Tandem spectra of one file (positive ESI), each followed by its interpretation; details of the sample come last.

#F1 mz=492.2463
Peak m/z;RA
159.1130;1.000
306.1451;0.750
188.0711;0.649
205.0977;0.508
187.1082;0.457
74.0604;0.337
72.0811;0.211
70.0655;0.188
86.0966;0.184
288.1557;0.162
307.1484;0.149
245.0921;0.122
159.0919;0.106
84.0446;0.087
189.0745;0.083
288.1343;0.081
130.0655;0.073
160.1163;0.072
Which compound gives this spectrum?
C23H34N5O7+; most likely C23H33N5O7 as [M+H]+. No structure assigned. (p = 0.99). Retention 157 s.
Fragment ions: 306.1451: C15H20N3O4+; 288.1557: C12H22N3O5+; 288.1343: C15H18N3O3+; 245.0921: C13H13N2O3+; 205.0977: C11H13N2O2+; 188.0711: C11H10NO2+; 187.1082: C8H15N2O3+; 159.1130: C7H15N2O2+; 159.0919: C10H11N2+; 130.0655: C9H8N+; 86.0966: C5H12N+; 84.0446: C4H6NO+; 74.0604: C3H8NO+; 72.0811: C4H10N+; 70.0655: C4H8N+
Candidates for C23H33N5O7 [M+H]+, with the chance of each: CC(C)C(NC(=O)C(N)CO)C(=O)NC(C(=O)NC(Cc1c[nH]c2ccccc12)C(=O)O)C(C)O (in silico) (21%); none of these (79%)

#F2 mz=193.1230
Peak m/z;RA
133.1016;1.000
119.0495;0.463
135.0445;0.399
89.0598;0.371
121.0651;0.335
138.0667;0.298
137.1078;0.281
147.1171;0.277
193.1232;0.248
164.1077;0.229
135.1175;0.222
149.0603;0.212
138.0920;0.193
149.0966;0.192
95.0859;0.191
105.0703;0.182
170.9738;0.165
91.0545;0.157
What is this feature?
Composition C12H17O2+; not identified further. May be an in-source fragment. (p = 1.00). Retention 158 s.
Fragment ions: 193.1232: precursor; 149.0966: C10H13O+ (C2H4O lost); 149.0603: C9H9O2+ (C3H8 lost); 147.1171: C11H15+ (CH2O2 lost); 135.1175: C10H15+ (C2H2O2 lost); 135.0445: C8H7O2+ (C4H10 lost); 133.1016: C10H13+ (C2H4O2 lost); 121.0651: C8H9O+ (C4H8O lost); 119.0495: C8H7O+ (C4H10O lost); 105.0703: C8H9+ (C4H8O2 lost); 95.0859: C7H11+ (C5H6O2 lost); 91.0545: C7H7+

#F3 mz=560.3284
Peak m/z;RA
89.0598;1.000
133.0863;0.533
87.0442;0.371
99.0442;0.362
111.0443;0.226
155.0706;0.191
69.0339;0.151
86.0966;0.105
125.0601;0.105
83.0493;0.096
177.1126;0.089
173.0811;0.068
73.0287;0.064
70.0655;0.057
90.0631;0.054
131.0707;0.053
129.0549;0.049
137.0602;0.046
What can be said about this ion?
C24H50NO13+; most likely C24H46O13 as [M+NH4]+. No structure assigned. (p = 0.98). Retention 158 s.
Fragment ions: 177.1126: C8H17O4+; 173.0811: C8H13O4+; 155.0706: C8H11O3+; 137.0602: C8H9O2+; 133.0863: C6H13O3+; 131.0707: C6H11O3+; 129.0549: C6H9O3+; 125.0601: C7H9O2+; 111.0443: C6H7O2+; 99.0442: C5H7O2+; 89.0598: C4H9O2+; 87.0442: C4H7O2+; 83.0493: C5H7O+; 73.0287: C3H5O2+; 69.0339: C4H5O+

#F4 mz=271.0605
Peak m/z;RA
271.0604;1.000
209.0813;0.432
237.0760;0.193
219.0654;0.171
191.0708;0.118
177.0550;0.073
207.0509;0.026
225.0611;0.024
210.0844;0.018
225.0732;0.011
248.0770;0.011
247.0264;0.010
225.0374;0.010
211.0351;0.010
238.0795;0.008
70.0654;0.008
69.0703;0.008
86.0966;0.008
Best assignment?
Unassigned. Retention 158 s.

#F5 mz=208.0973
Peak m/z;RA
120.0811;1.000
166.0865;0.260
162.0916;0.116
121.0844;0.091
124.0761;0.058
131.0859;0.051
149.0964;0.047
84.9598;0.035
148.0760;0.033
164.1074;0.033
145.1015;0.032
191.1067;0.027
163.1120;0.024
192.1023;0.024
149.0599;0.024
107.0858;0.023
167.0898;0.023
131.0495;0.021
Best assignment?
C11H13NO3, [M+H]+: N-acetylphenylalanine or an isomer (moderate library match). CC(=O)NC(Cc1ccccc1)C(=O)O. Belongs to Carboxylic acids and derivatives. Retention 159 s.
Fragment ions: 166.0865: C9H12NO2+ (C2H2O lost); 162.0916: C10H12NO+ (CH2O2 lost); 149.0599: C9H9O2+ (C2H5NO lost); 131.0495: C9H7O+ (C2H7NO2 lost); 120.0811: C8H10N+ (C3H4O3 lost)

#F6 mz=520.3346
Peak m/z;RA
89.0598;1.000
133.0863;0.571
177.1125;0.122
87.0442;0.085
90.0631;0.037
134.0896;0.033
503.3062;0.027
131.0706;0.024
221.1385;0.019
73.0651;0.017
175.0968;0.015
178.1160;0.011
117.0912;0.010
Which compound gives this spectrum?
Putatively undecaethylene glycol (C22H46O12, [M+NH4]+): C(COCCOCCOCCOCCOCCOCCOCCO)OCCOCCOCCO Regioisomers cannot be ruled out by MS2. Compound class: Organooxygen compounds. Retention 159 s.
Fragment ions: 503.3062: C22H47O12+ (NH3 lost); 221.1385: C10H21O5+; 177.1125: C8H17O4+; 175.0968: C8H15O4+; 133.0863: C6H13O3+; 131.0706: C6H11O3+; 89.0598: C4H9O2+; 87.0442: C4H7O2+; 73.0651: C4H9O+

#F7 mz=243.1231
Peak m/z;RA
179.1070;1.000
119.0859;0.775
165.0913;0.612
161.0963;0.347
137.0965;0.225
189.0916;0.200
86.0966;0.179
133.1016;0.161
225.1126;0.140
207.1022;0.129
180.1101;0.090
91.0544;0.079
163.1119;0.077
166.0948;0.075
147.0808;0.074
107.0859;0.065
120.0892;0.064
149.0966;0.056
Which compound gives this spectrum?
Formula C12H18O5 ([M+H]+), rings plus double bonds: 4. No structure assigned. Retention 160 s.
Fragment ions: 225.1126: C12H17O4+ (H2O lost); 207.1022: C12H15O3+ (2 H2O lost); 189.0916: C12H13O2+ (3 H2O lost); 179.1070: C11H15O2+ (CH2O2 + H2O lost); 165.0913: C10H13O2+ (C2H6O3 lost); 163.1119: C11H15O+ (CH4O4 lost); 161.0963: C11H13O+ (CH6O4 lost); 149.0966: C10H13O+ (C2H6O4 lost); 147.0808: C10H11O+ (C2H8O4 lost); 137.0965: C9H13O+; 133.1016: C10H13+; 119.0859: C9H11+; 107.0859: C8H11+; 91.0544: C7H7+

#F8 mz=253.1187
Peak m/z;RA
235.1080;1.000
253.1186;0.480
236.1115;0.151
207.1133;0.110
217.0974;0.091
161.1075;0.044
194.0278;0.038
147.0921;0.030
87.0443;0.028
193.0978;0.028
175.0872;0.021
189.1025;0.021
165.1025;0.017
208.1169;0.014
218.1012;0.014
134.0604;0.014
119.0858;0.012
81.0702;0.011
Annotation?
C12H17N2O4+; most likely C12H16N2O4 as [M+H]+. No structure assigned. (p = 0.97). Retention 162 s.
Fragment ions: 253.1186: precursor; 235.1080: C12H15N2O3+ (H2O lost); 217.0974: C12H13N2O2+ (2 H2O lost); 207.1133: C11H15N2O2+ (CH2O2 lost); 161.1075: C10H13N2+ (C2H4O4 lost)
Candidates for C12H16N2O4 [M+H]+, with the chance of each: 3-ethyl-2,5-pyrazinedipropanoic acid, CCc1nc(CCC(=O)O)cnc1CCC(=O)O (32%); Cc1nc(CCC(=O)O)c(C)nc1CCC(=O)O (13%); OCC1Cc2nc3c(nc2CO1)C(CO)OCC3 (5%); none of these (50%)

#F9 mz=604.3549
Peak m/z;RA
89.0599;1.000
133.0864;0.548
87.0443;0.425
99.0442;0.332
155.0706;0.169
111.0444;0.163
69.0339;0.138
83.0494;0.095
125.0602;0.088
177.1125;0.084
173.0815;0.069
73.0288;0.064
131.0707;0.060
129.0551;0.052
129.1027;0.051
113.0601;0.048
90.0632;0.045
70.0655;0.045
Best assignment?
C26H54NO14+; most likely C26H50O14 as [M+NH4]+. No structure assigned. (p = 0.95). Retention 162 s.
Fragment ions: 177.1125: C8H17O4+; 173.0815: C8H13O4+; 155.0706: C8H11O3+; 133.0864: C6H13O3+; 131.0707: C6H11O3+; 129.0551: C6H9O3+; 125.0602: C7H9O2+; 113.0601: C6H9O2+; 111.0444: C6H7O2+; 99.0442: C5H7O2+; 89.0599: C4H9O2+; 87.0443: C4H7O2+; 83.0494: C5H7O+; 73.0288: C3H5O2+; 69.0339: C4H5O+

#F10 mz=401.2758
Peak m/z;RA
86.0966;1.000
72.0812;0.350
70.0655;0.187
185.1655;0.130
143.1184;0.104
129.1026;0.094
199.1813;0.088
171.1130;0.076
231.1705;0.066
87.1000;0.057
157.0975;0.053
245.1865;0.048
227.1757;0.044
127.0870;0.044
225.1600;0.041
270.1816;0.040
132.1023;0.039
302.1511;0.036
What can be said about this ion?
C19H37N4O5+; most likely C19H36N4O5 as [M+H]+. No structure assigned. Class: Polypeptides. (p = 0.97). Retention 163 s.
Fragment ions: 270.1816: C13H24N3O3+; 245.1865: C12H25N2O3+; 231.1705: C11H23N2O3+; 227.1757: C12H23N2O2+; 225.1600: C12H21N2O2+; 199.1813: C11H23N2O+; 185.1655: C10H21N2O+; 171.1130: C8H15N2O2+; 157.0975: C7H13N2O2+; 143.1184: C7H15N2O+; 129.1026: C6H13N2O+; 127.0870: C6H11N2O+; 86.0966: C5H12N+; 72.0812: C4H10N+; 70.0655: C4H8N+

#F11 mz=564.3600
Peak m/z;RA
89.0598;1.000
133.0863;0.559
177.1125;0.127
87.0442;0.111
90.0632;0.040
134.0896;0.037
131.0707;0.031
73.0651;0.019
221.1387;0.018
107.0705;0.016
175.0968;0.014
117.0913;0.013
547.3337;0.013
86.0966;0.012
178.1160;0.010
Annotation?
Neutral formula C24H50O13 ([M+NH4]+); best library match dodecaethylene glycol, SMILES OCCOCCOCCOCCOCCOCCOCCOCCOCCOCCOCCOCCO. Belongs to Organooxygen compounds. Retention 164 s.
Fragment ions: 547.3337: C24H51O13+ (NH3 lost); 221.1387: C10H21O5+; 177.1125: C8H17O4+; 175.0968: C8H15O4+; 133.0863: C6H13O3+; 131.0707: C6H11O3+; 117.0913: C6H13O2+; 89.0598: C4H9O2+; 87.0442: C4H7O2+; 73.0651: C4H9O+

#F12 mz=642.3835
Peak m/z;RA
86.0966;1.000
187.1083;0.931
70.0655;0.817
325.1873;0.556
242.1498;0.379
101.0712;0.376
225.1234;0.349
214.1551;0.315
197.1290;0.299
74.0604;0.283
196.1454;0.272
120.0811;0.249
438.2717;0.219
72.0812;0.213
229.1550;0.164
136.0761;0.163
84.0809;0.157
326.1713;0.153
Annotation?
C29H52N7O9+; most likely C29H51N7O9 as [M+H]+. No structure assigned. Class: Carboxylic acids and derivatives. (p = 0.98). Retention 164 s.
Fragment ions: 326.1713: C15H24N3O5+; 242.1498: C11H20N3O3+; 229.1550: C11H21N2O3+; 225.1234: C11H17N2O3+; 214.1551: C10H20N3O2+; 197.1290: C10H17N2O2+; 196.1454: C10H18N3O+; 187.1083: C8H15N2O3+; 136.0761: C8H10NO+; 120.0811: C8H10N+; 101.0712: C4H9N2O+; 86.0966: C5H12N+; 84.0809: C5H10N+; 74.0604: C3H8NO+; 72.0812: C4H10N+; 70.0655: C4H8N+

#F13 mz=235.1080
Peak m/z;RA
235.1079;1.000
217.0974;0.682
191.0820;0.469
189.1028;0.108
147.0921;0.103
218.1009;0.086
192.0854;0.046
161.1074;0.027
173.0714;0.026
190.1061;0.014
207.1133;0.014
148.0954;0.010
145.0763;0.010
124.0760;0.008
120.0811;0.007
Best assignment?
Composition C12H15N2O3+; not identified further. (p = 1.00). Retention 165 s.
Fragment ions: 235.1079: precursor; 217.0974: C12H13N2O2+ (H2O lost); 191.0820: C10H11N2O2+ (C2H4O lost); 189.1028: C11H13N2O+ (CH2O2 lost); 147.0921: C9H11N2+ (C3H4O3 lost)

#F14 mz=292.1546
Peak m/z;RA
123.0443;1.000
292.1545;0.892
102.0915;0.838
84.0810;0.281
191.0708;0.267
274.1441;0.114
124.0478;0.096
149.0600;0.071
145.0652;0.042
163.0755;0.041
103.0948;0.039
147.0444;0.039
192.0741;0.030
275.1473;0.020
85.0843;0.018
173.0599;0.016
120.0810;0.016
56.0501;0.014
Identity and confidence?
Composition C16H22NO4+; not identified further. (p = 0.99). Retention 165 s.
Fragment ions: 292.1545: precursor; 274.1441: C16H20NO3+ (H2O lost); 191.0708: C11H11O3+; 163.0755: C10H11O2+; 149.0600: C9H9O2+; 145.0652: C10H9O+; 123.0443: C7H7O2+; 102.0915: C5H12NO+; 84.0810: C5H10N+

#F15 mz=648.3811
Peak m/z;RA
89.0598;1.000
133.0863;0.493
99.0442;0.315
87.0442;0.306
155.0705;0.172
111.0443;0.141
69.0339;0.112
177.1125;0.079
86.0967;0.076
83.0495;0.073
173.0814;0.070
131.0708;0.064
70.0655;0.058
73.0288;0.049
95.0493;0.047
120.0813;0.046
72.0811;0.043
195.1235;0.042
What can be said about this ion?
C28H58NO15+; most likely C28H54O15 as [M+NH4]+. No structure assigned. (p = 0.94). Retention 166 s.
Fragment ions: 195.1235: C8H19O5+; 177.1125: C8H17O4+; 173.0814: C8H13O4+; 155.0705: C8H11O3+; 133.0863: C6H13O3+; 131.0708: C6H11O3+; 111.0443: C6H7O2+; 99.0442: C5H7O2+; 95.0493: C6H7O+; 89.0598: C4H9O2+; 87.0442: C4H7O2+; 83.0495: C5H7O+; 73.0288: C3H5O2+; 69.0339: C4H5O+
Candidates for C28H54O15 [M+NH4]+, with the chance of each: OCCOCCOCCOCCOCCOCCOC1COC2C(OCCOCCOCCOCCOCCO)COC12 (in silico) (14%); none of these (86%)

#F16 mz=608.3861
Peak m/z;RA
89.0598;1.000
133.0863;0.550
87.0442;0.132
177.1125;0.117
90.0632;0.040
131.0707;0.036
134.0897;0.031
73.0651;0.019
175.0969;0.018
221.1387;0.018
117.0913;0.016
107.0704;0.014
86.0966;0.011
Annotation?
Formula C26H54O14, ion [M+NH4]+. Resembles HO-PEG13-OH (OCCOCCOCCOCCOCCOCCOCCOCCOCCOCCOCCOCCOCCO) but not peak for peak; possibly an isomer. Retention 167 s.
Fragment ions: 221.1387: C10H21O5+; 177.1125: C8H17O4+; 133.0863: C6H13O3+; 117.0913: C6H13O2+; 89.0598: C4H9O2+; 87.0442: C4H7O2+; 73.0651: C4H9O+

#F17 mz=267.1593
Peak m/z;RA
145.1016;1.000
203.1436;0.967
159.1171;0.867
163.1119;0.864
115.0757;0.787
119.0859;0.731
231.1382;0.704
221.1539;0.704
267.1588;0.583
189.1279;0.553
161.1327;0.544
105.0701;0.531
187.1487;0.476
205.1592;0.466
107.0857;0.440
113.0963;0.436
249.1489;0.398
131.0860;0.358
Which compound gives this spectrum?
Composition C15H23O4+; not identified further. (p = 1.00). Retention 168 s.
Fragment ions: 267.1588: precursor; 249.1489: C15H21O3+ (H2O lost); 231.1382: C15H19O2+ (2 H2O lost); 221.1539: C14H21O2+ (CH2O2 lost); 205.1592: C14H21O+ (CH2O3 lost); 203.1436: C14H19O+ (CH2O2 + H2O lost); 189.1279: C13H17O+ (C2H6O3 lost); 187.1487: C14H19+ (CH4O4 lost); 163.1119: C11H15O+; 161.1327: C12H17+; 159.1171: C12H15+; 145.1016: C11H13+; 131.0860: C10H11+; 119.0859: C9H11+; 115.0757: C6H11O2+; 113.0963: C7H13O+; 107.0857: C8H11+; 105.0701: C8H9+

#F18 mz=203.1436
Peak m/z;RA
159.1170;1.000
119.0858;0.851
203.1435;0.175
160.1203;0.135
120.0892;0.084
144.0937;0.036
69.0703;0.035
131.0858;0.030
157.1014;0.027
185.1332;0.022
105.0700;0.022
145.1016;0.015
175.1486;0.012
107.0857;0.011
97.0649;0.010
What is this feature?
Composition C14H19O+; not identified further. (p = 0.99). Retention 169 s.
Fragment ions: 203.1435: precursor; 159.1170: C12H15+ (C2H4O lost); 119.0858: C9H11+ (C5H8O lost)

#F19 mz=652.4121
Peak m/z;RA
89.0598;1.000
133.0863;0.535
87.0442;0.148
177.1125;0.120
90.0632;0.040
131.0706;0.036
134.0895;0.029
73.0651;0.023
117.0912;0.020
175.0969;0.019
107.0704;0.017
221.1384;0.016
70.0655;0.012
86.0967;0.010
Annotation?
[M+NH4]+ of C28H58O15. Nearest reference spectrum HO-PEG14-OH, C(COCCOCCOCCOCCO)OCCOCCOCCOCCOCCOCCOCCOCCOCCO; the fit is partial, so an isomer is as likely. Retention 170 s.
Fragment ions: 221.1384: C10H21O5+; 177.1125: C8H17O4+; 175.0969: C8H15O4+; 133.0863: C6H13O3+; 131.0706: C6H11O3+; 117.0912: C6H13O2+; 89.0598: C4H9O2+; 87.0442: C4H7O2+; 73.0651: C4H9O+

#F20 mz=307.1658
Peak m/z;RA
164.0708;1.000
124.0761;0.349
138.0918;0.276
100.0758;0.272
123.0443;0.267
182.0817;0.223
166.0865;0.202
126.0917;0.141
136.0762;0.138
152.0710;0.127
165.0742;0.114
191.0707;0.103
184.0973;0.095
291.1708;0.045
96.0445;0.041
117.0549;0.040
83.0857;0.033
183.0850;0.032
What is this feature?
Ion formula probably C16H23N2O4+. (p = 0.77). Retention 174 s.
Fragment ions: 191.0707: C11H11O3+; 184.0973: C9H14NO3+; 182.0817: C9H12NO3+; 166.0865: C9H12NO2+; 164.0708: C9H10NO2+; 152.0710: C8H10NO2+; 138.0918: C8H12NO+; 136.0762: C8H10NO+; 126.0917: C7H12NO+; 124.0761: C7H10NO+; 123.0443: C7H7O2+; 100.0758: C5H10NO+; 96.0445: C5H6NO+

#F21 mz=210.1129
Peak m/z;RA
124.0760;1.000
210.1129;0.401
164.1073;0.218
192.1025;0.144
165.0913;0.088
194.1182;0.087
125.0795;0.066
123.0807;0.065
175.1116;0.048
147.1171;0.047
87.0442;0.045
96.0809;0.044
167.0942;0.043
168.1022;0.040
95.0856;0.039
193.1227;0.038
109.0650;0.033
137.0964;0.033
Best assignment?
Composition C11H16NO3+; not identified further. (p = 0.99). Retention 175 s.
Fragment ions: 210.1129: precursor; 192.1025: C11H14NO2+ (H2O lost); 168.1022: C9H14NO2+ (C2H2O lost); 165.0913: C10H13O2+ (CH3NO lost); 164.1073: C10H14NO+ (CH2O2 lost); 124.0760: C7H10NO+ (C4H6O2 lost); 123.0807: C8H11O+ (C3H5NO2 lost); 96.0809: C6H10N+; 87.0442: C4H7O2+

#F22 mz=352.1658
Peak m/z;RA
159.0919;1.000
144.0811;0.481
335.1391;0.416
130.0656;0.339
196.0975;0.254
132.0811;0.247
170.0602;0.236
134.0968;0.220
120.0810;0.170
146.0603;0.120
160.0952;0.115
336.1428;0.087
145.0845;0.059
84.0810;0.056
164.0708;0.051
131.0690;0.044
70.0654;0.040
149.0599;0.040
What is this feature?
Level 3: C20H21N3O3 | [M+H]+ | Trp-Phe or isomer | NC(Cc1c[nH]c2ccccc12)C(=O)NC(Cc1ccccc1)C(=O)O. Class: Organic acids and derivatives > Carboxylic acids and derivatives. Retention 176 s.
Fragment ions: 335.1391: C20H19N2O3+ (NH3 lost); 170.0602: C11H8NO+; 159.0919: C10H11N2+; 146.0603: C9H8NO+; 144.0811: C10H10N+; 132.0811: C9H10N+; 130.0656: C9H8N+; 120.0810: C8H10N+

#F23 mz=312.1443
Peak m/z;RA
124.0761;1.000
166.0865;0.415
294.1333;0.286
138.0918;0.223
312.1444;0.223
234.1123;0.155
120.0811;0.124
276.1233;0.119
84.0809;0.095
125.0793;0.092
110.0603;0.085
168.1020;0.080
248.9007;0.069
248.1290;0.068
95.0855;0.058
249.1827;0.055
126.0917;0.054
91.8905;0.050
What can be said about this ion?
Composition C15H22NO6+; not identified further. (p = 0.99). Retention 179 s.
Fragment ions: 312.1444: precursor; 294.1333: C15H20NO5+ (H2O lost); 276.1233: C15H18NO4+ (2 H2O lost); 248.1290: C14H18NO3+ (CH2O2 + H2O lost); 234.1123: C13H16NO3+ (C2H6O3 lost); 168.1020: C9H14NO2+; 166.0865: C9H12NO2+; 138.0918: C8H12NO+; 126.0917: C7H12NO+; 124.0761: C7H10NO+; 120.0811: C8H10N+; 110.0603: C6H8NO+; 95.0855: C7H11+; 84.0809: C5H10N+

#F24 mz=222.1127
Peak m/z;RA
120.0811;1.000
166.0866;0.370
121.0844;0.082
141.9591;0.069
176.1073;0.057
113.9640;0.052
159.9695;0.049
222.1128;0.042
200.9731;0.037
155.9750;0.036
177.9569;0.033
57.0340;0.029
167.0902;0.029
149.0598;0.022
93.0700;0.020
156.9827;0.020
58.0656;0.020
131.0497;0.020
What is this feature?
[M+H]+ of C12H15NO3; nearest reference CCC(=O)NC(Cc1ccccc1)C(=O)O, or a close isomer. Retention 180 s.
Fragment ions: 222.1128: precursor; 176.1073: C11H14NO+ (CH2O2 lost); 166.0866: C9H12NO2+ (C3H4O lost); 149.0598: C9H9O2+ (C3H7NO lost); 131.0497: C9H7O+ (C3H9NO2 lost); 120.0811: C8H10N+; 58.0656: C3H8N+; 57.0340: C3H5O+

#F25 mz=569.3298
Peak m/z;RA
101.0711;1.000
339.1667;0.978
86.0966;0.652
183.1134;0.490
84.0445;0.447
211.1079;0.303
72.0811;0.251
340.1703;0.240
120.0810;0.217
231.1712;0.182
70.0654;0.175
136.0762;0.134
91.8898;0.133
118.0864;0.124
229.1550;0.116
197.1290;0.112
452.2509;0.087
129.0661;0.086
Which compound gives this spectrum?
C26H45N6O8+; most likely C26H44N6O8 as [M+H]+. No structure assigned. Class: Polypeptides. (p = 0.93). Retention 180 s.
Fragment ions: 452.2509: C21H34N5O6+; 339.1667: C15H23N4O5+; 231.1712: C11H23N2O3+; 229.1550: C11H21N2O3+; 211.1079: C10H15N2O3+; 197.1290: C10H17N2O2+; 183.1134: C9H15N2O2+; 136.0762: C8H10NO+; 129.0661: C5H9N2O2+; 120.0810: C8H10N+; 118.0864: C5H12NO2+; 101.0711: C4H9N2O+; 86.0966: C5H12N+; 84.0445: C4H6NO+; 72.0811: C4H10N+; 70.0654: C4H8N+
Candidates for C26H44N6O8 [M+H]+, with the chance of each: CCC(C)C(NC(=O)C(CCC(N)=O)NC(=O)C(NC(=O)C1CCC(=O)N1)C(C)C)C(=O)NC(C(=O)O)C(C)C (in silico) (6%); CC(C)CC(NC(=O)C(CCC(N)=O)NC(=O)C(NC(=O)C1CCC(=O)N1)C(C)C)C(=O)NC(C(=O)O)C(C)C (in silico) (5%); none of these (89%)

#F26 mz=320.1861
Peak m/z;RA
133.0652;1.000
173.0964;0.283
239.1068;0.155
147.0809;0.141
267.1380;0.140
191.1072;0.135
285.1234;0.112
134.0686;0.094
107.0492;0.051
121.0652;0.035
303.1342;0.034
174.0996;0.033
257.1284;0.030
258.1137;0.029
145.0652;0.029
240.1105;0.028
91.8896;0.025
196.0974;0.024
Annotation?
C18H26NO4+; most likely C18H22O4 as [M+NH4]+. No structure assigned. (p = 0.99). Retention 180 s.
Fragment ions: 267.1380: C18H19O2+ (2 H2O + NH3 lost); 239.1068: C16H15O2+ (C2H11NO2 lost); 191.1072: C12H15O2+; 173.0964: C12H13O+; 147.0809: C10H11O+; 133.0652: C9H9O+; 107.0492: C7H7O+
Candidates for C18H22O4 [M+NH4]+, with the chance of each: Enterodiol, OCC(Cc1cccc(O)c1)C(CO)Cc1cccc(O)c1 (30%); 1,6-bis(4-hydroxyphenyl)hexane-1,6-diol, Oc1ccc(C(O)CCCCC(O)c2ccc(O)cc2)cc1 (4%); none of these (66%)

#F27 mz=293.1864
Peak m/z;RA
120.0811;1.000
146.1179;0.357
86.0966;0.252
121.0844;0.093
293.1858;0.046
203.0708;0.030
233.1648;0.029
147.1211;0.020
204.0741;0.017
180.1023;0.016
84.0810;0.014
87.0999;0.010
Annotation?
C16H25N2O3+; most likely C16H24N2O3 as [M+H]+. No structure assigned. Class: Carboxylic acids and derivatives. (p = 0.99). Retention 181 s.
Fragment ions: 293.1858: precursor; 146.1179: C7H16NO2+; 120.0811: C8H10N+; 86.0966: C5H12N+
Candidates for C16H24N2O3 [M+H]+, with the chance of each: COC(=O)C(CC(C)C)NC(=O)C(N)Cc1ccccc1 (46%); COC(=O)C(Cc1ccccc1)NC(=O)C(N)CC(C)C (7%); CCC(C)C(NC(=O)C(N)Cc1ccccc1)C(=O)OC (in silico) (3%); none of these (44%)

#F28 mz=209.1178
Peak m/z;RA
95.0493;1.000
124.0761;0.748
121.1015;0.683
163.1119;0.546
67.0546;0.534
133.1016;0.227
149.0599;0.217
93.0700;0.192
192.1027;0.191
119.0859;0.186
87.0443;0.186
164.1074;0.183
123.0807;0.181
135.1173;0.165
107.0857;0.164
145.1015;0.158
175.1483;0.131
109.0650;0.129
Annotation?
Composition C12H17O3+; not identified further. (p = 0.99). Retention 182 s.
Fragment ions: 163.1119: C11H15O+ (CH2O2 lost); 149.0599: C9H9O2+ (C3H8O lost); 145.1015: C11H13+ (CH2O2 + H2O lost); 135.1173: C10H15+ (C2H2O3 lost); 133.1016: C10H13+ (C2H4O3 lost); 123.0807: C8H11O+ (C4H6O2 lost); 121.1015: C9H13+ (C3H4O3 lost); 119.0859: C9H11+ (C3H6O3 lost); 109.0650: C7H9O+; 107.0857: C8H11+; 95.0493: C6H7O+; 93.0700: C7H9+; 87.0443: C4H7O2+; 67.0546: C5H7+

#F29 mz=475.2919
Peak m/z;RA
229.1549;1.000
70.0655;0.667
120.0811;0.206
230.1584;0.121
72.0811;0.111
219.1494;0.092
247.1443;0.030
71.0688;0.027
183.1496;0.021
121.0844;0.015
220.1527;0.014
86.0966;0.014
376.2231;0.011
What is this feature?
Composition C25H39N4O5+; not identified further. Class: Polypeptides. (p = 1.00). Retention 182 s.
Fragment ions: 229.1549: C11H21N2O3+; 219.1494: C13H19N2O+; 120.0811: C8H10N+; 72.0811: C4H10N+; 70.0655: C4H8N+

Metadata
Organism or sample type: Homo sapiens
Mass spectrometer: Q Exactive
Preparation in this study: Fecal samples analysed by untargeted LC-MS on a Q Exactive.
Sample: material: feces; clinical group: inflammatory bowel disease
Data set: IBD Stool Samples Metabolomics
